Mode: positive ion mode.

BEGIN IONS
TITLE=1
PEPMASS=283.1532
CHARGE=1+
107.0492 100 C7H7O+
101.0599 49 C5H9O2+
163.1115 47 C11H15O+
261.0414 34
85.0651 34 C5H9O+
147.0800 33 C10H11O+
227.1272 27 C12H19O4+
247.1320 27 C15H19O3+
135.1165 26 C10H15+
165.0905 26 C10H13O2+
END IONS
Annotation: The ion is C15H23O5+. (p = 1.00). tR 8.1 min.

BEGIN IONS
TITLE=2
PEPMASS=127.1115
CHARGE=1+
81.0703 100 C6H9+
109.1013 95 C8H13+
67.0548 37 C5H7+
85.0651 34 C5H9O+
109.0648 25
79.0547 23 C6H7+
69.0703 22 C5H9+
109.0285 20
83.0859 15 C6H11+
99.0807 6 C6H11O+
END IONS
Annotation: The ion is C8H15O+. (p = 1.00). tR 7.8 min.

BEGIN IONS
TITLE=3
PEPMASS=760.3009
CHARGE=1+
205.0855 100 C12H13O3+
173.0594 58 C11H9O2+
217.0855 36 C13H13O3+
167.0699 23 C9H11O3+
145.0643 12
190.0623 10 C11H10O3+•
247.0968 8 C14H15O4+
383.1485 8 C22H23O6+
235.0955 8 C13H15O4+
330.1084 7
END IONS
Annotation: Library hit: Eleutheroside E; C34H46O18; [M+NH4]+; COc1cc(C2OCC3C(c4cc(OC)c(OC5OC(CO)C(O)C(O)C5O)c(OC)c4)OCC23)cc(OC)c1OC1OC(CO)C(O)C(O)C1O. No standard was run, so an isomer is possible. tR 7.5 min.

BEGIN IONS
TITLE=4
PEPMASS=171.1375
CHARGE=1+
109.1012 100 C8H13+
69.0705 87 C5H9+
89.0713 87
107.0856 68 C8H11+
125.0958 54 C8H13O+
72.0449 47
153.1269 47 C10H17O+
93.0700 44 C7H9+
135.1164 43 C10H15+
111.0805 41 C7H11O+
END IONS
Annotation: The ion is C10H19O2+. (p = 0.92). tR 8.3 min.

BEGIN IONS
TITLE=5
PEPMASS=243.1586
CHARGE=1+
59.0499 100 C3H7O+
141.0912 26 C8H13O2+
107.0854 23 C8H11+
71.0497 18 C4H7O+
161.0962 18 C11H13O+
125.0962 17 C8H13O+
133.1012 16 C10H13+
181.0493 13
207.1021 8
109.1014 7 C8H13+
END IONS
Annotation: The ion is C13H23O4+. (p = 0.99). tR 7.7 min.

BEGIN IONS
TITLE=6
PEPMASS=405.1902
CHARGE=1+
167.0701 100 C9H11O3+
193.0859 25 C11H13O3+
163.0751 18 C10H11O2+
161.0595 9 C10H9O2+
168.0735 7
181.0854 6 C10H13O3+
131.0492 6 C9H7O+
107.0495 5 C7H7O+
151.0750 4 C9H11O2+
END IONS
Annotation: The ion is C22H29O7+. (p = 1.00). tR 7.7 min.

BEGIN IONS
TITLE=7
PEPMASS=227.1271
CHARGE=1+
227.1273 100 precursor
109.1013 71 C8H13+
125.0961 53 C8H13O+
97.1014 30 C7H13+
151.1116 29 C10H15O+
171.1012 26 C9H15O3+
123.0803 26 C8H11O+
107.0856 20 C8H11+
209.1531 18
67.0549 15 C5H7+
END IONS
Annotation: The ion is C12H19O4+. (p = 1.00). tR 7.9 min.

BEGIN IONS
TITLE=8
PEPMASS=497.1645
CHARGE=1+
107.0493 100 C7H7O+
151.0388 65 C8H7O3+
187.1115 26 C13H15O+
133.0646 21 C9H9O+
185.0804 12 C9H13O4+
169.0489 11 C8H9O4+
108.0526 9
147.0801 9 C10H11O+
153.0543 6 C8H9O3+
295.0813 6 C14H15O7+
END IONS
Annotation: Ion C23H29O12+, likely [M+H]+ of C23H28O12; structure open. (p = 0.99). tR 8.0 min.
Ranked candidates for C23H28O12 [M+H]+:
  COc1cc(C(=O)OCC2OC(Oc3cc(OC)c(OC)c(OC)c3)C(O)C(O)C2O)ccc1O 13%
  none of these 87%

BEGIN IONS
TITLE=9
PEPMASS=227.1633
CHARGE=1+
109.1012 100 C8H13+
151.1114 50 C10H15O+
123.0803 39 C8H11O+
209.1528 30 C13H21O2+
125.0959 28 C8H13O+
133.1009 20 C10H13+
191.1423 19 C13H19O+
149.1320 19 C11H17+
99.0806 18 C6H11O+
127.1116 18 C8H15O+
END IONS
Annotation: Ion C13H23O3+, likely [M+H]+ of C13H22O3; structure open. (p = 0.90). tR 7.8 min.
Ranked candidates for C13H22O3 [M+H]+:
  6,6-dimethyl-2,5,10-undecanetrione, CC(=O)CCCC(C)(C)C(=O)CCC(C)=O 19%
  none of these 81%

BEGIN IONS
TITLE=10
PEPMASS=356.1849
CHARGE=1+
294.1244 100 C19H18O3+•
310.1191 53 C19H18O4+•
325.1422 29 C20H21O4+
295.1287 14
311.1214 8
249.1847 6
295.0966 6
161.0961 5
326.1449 4
END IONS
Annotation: Neutral formula C21H25NO4 ([M+H]+); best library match Glaucine, SMILES COc1cc2c(cc1OC)-c1c(OC)c(OC)cc3c1C(C2)N(C)CC3. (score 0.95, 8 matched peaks). tR 7.5 min.

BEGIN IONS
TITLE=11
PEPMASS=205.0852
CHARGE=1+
149.0231 100 C8H5O3+
87.0444 19 C4H7O2+
145.0646 14 C10H9O+
57.0707 11 C4H9+
205.0856 10 precursor
173.0595 8 C11H9O2+
163.9401 8
117.0697 6 C9H9+
150.0265 6
171.1010 5
END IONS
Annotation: The ion is C12H13O3+. (p = 1.00). tR 8.2 min.

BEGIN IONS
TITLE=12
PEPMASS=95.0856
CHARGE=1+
95.0858 100 precursor
67.0549 73 C5H7+
93.0703 10
55.0549 9 C4H7+
90.0187 5
62.0950 5
62.0478 5
END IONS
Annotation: The ion is C7H11+. May be an in-source fragment. (p = 1.00). tR 8.2 min.

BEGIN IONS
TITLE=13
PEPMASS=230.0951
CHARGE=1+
127.0323 100 C5H7N2S+
186.1054 60 C8H16N3S+
167.1063 53
60.0815 32 C3H10N+
109.1012 23 C8H13+
107.0857 20 C8H11+
230.0958 13 precursor
67.0548 10 C5H7+
95.0859 8 C7H11+
149.0961 7
END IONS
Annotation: The ion is C9H16N3O2S+. (p = 1.00). tR 8.0 min.

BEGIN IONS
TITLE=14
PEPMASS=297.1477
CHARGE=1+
233.1530 100
133.0646 34 C9H9O+
215.1425 21 C15H19O+
234.0761 20
131.0488 18 C9H7O+
111.0807 16 C7H11O+
120.0809 16
237.0910 16 C16H13O2+
85.0653 15 C5H9O+
107.0491 14 C7H7O+
END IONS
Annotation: Formula only (level 4): ion C19H21O3+; adduct uncertain. tR 8.3 min.

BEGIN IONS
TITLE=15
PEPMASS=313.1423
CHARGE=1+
91.0545 100 C7H7+
149.0230 48 C8H5O3+
225.0905 18 C15H13O2+
136.0754 14
151.0387 12 C8H7O3+
250.0701 10
135.0437 6 C8H7O2+
251.1066 5 C17H15O2+
END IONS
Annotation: [M+H]+ of C19H20O4: Benzyl butyl phthalate, CCCCOC(=O)c1ccccc1C(=O)OCc1ccccc1, or an isomer much like it. Class: Benzene and substituted derivatives. (p = 0.94). tR 7.8 min.
Ranked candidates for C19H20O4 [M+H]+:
  Benzyl butyl phthalate, CCCCOC(=O)c1ccccc1C(=O)OCc1ccccc1 46%
  none of these 54%

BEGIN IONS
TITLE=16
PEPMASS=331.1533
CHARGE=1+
151.0752 100 C9H11O2+
137.0595 63 C8H9O2+
91.0547 57 C7H7+
227.1063 52 C15H15O2+
255.1011 43 C16H15O3+
267.1737 36
189.0905 36 C12H13O2+
98.9845 35
163.0755 29 C10H11O2+
149.0228 24 C8H5O3+
END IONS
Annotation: Ion C19H23O5+, likely [M+H]+ of C19H22O5; structure open. (p = 0.91). tR 8.1 min.

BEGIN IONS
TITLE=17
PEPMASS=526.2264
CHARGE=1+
211.0753 100 C14H11O2+
253.0862 35 C16H13O3+
275.1066 28 C19H15O2+
311.1262 27
251.1062 13 C17H15O2+
225.0913 12 C15H13O2+
151.0746 12 C9H11O2+
293.1171 11
319.9408 10
265.1227 9 C18H17O2+
END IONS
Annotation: Ion C25H36NO11+, likely [M+NH4]+ of C25H32O11; structure open. (p = 0.93). tR 7.5 min.

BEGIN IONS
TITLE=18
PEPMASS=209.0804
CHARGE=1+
177.0543 100 C10H9O3+
149.0595 60 C9H9O2+
209.0804 57 precursor
191.0699 57 C11H11O3+
121.0648 40 C8H9O+
145.0282 38 C9H5O2+
55.0186 33 C3H3O+
84.9602 28
181.0857 23
93.0703 22 C7H9+
END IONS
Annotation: [M+H]+ of C11H12O4. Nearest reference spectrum Sinapaldehyde, COc1cc(C=CC=O)cc(OC)c1O; the fit is partial, so an isomer is as likely. tR 8.1 min.

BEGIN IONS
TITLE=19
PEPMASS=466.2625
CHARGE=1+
245.1379 100 C12H21O5+
187.0963 51 C9H15O4+
227.1274 28 C12H19O4+
111.0440 18 C6H7O2+
171.1019 17 C9H15O3+
169.0860 16 C9H13O3+
373.1854 16 C18H29O8+
95.0860 7 C7H11+
188.0996 6
125.0961 5 C8H13O+
END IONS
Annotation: Ion C21H40NO10+, likely [M+NH4]+ of C21H36O10; structure open. (p = 0.92). tR 8.4 min.
Ranked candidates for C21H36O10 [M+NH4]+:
  CC(O)COC(=O)CCCCC(=O)OCC(C)OC(=O)CCCCC(=O)OCC(C)O (in silico) 6%
  CC(COC(=O)CCCCC(=O)O)OCC(C)OCC(C)OC(=O)CCCCC(=O)O 4%
  none of these 90%

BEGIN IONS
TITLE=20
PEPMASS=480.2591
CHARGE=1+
107.0493 100 C7H7O+
189.1274 28 C13H17O+
283.1684 21 C19H23O2+
137.0598 9
147.0801 9 C10H11O+
85.0288 8 C4H5O2+
108.0528 7
133.0649 6 C9H9O+
END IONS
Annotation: C25H34O8, seen as [M+NH4]+. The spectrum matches 2-[1,7-bis(4-hydroxyphenyl)heptan-3-yloxy]-6-(hydroxymethyl)oxane-3,4,5-triol, C(CCCCc1ccc(O)cc1)(CCc1ccc(O)cc1)OC1OC(CO)C(O)C(O)C1O (MSI level 2). Stereochemistry is not determined. tR 8.1 min.

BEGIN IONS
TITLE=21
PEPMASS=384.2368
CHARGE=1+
285.1847 100 C19H25O2+
257.1893 45 C18H25O+
267.1738 45 C19H23O+
331.1900 41 C20H27O4+
167.1064 35 C10H15O2+
303.1954 32 C19H27O3+
291.1582 25 C17H23O4+
245.1543 22
313.1792 22 C20H25O3+
107.0857 19 C8H11+
END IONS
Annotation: Ion C20H34NO6+, likely [M+NH4]+ of C20H30O6; structure open. (p = 0.96). tR 8.2 min.

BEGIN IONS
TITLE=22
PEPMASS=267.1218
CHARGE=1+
213.1114 100 C11H17O4+
249.1115 70 C14H17O4+
157.0856 66 C8H13O3+
231.1215 44
137.0595 42 C8H9O2+
109.0648 40 C7H9O+
175.0962 26 C8H15O4+
98.9845 25
83.0859 22 C6H11+
214.1148 20
END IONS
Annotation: The ion is C14H19O5+. (p = 0.96). tR 7.6 min.

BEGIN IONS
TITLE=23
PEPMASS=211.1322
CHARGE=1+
149.0596 100 C9H9O2+
105.0336 66 C7H5O+
107.0856 38 C8H11+
193.0861 30
81.0703 30 C6H9+
89.0602 30
119.0858 29 C9H11+
147.1168 28 C11H15+
153.0911 26 C9H13O2+
165.0910 26 C10H13O2+
END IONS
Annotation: The ion is C12H19O3+. (p = 1.00). tR 8.0 min.

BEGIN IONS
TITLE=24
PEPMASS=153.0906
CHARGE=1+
107.0856 100 C8H11+
73.0653 93 C4H9O+
153.0906 69 precursor
93.0702 63 C7H9+
111.0442 59 C6H7O2+
125.0601 48 C7H9O2+
89.0603 45
135.0801 44 C9H11O+
111.9689 42
135.1171 40
END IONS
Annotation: The ion is C9H13O2+. (p = 1.00). tR 7.5 min.

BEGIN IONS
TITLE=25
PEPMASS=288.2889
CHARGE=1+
288.2888 100 precursor
106.0864 33 C4H12NO2+
119.0856 13
88.0761 9 C4H10NO+
69.0704 5 C5H9+
135.0800 4
200.1427 4
57.0703 4 C4H9+
107.0492 3
201.1464 3
END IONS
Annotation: The ion is C17H38NO2+. (p = 0.95). tR 8.0 min.

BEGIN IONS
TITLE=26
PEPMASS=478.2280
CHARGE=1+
107.0494 100 C7H7O+
97.0287 83 C5H5O2+
69.0341 66 C4H5O+
85.0288 45 C4H5O2+
115.0389 45 C5H7O3+
87.0444 39 C4H7O2+
149.0595 36 C9H9O2+
149.0961 30 C10H13O+
131.0491 24 C9H7O+
133.0492 10 C5H9O4+
END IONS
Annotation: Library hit: CC(CCc1ccc(O)cc1)OC1OC(COC2OCC(O)(CO)C2O)C(O)C(O)C1O; C21H32O11; [M+NH4]+. Isomers are not excluded. tR 7.5 min.

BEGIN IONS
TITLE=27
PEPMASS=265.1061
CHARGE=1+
173.0595 100 C11H9O2+
145.0646 67 C10H9O+
205.0854 64 C12H13O3+
217.0854 56 C13H13O3+
190.0622 46 C11H10O3+•
203.0696 19 C12H11O3+
117.0700 13 C9H9+
206.0894 9
121.0649 6 C8H9O+
79.0548 6 C6H7+
END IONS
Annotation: The ion is C14H17O5+. (p = 1.00). tR 7.8 min.

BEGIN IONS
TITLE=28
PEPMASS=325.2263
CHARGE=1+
86.0968 100 C5H12N+
91.0545 54 C7H7+ benzyl/tropylium
233.1642 50 C14H21N2O+
325.2262 12 precursor
84.0812 8 C5H10N+
234.1675 5
END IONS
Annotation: [M]+, C21H29N2O, CC[N+](CC)(CC(=O)Nc1c(C)cccc1C)Cc1ccccc1, Denatonium [level 2]. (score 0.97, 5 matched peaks). tR 7.8 min.

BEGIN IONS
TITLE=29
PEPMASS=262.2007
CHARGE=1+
109.1013 100 C8H13+
209.1533 73 C13H21O2+
127.1118 39 C8H15O+
227.1637 33 C13H23O3+
191.1428 26 C13H19O+
151.1114 25 C10H15O+
169.1220 14 C10H17O2+
173.1325 12 C13H17+
123.0804 12 C8H11O+
99.0806 11 C6H11O+
END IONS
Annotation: Ion C13H28NO4+, likely [M+NH4]+ of C13H24O4; structure open. (p = 0.98). tR 7.7 min.
Ranked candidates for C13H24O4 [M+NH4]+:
  CC(=O)CCC(O)C1(C)CCC(C(C)(C)O)O1 11%
  none of these 89%

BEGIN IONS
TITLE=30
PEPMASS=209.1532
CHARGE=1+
151.1115 100 C10H15O+
123.0803 83 C8H11O+
209.1536 61 precursor
133.1011 47 C10H13+
59.0498 47 C3H7O+
109.1014 43 C8H13+
191.1427 37 C13H19O+
84.9600 35
149.1322 34 C11H17+
99.0806 33 C6H11O+
END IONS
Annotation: The ion is C13H21O2+. (p = 1.00). tR 7.8 min.

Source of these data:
The study covers: Bacteria, Fungi
MS platform: Q Exactive Plus
Setting: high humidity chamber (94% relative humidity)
Material: building material coupon swab
Study: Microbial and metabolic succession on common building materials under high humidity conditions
Keywords: metabolomics, built environment
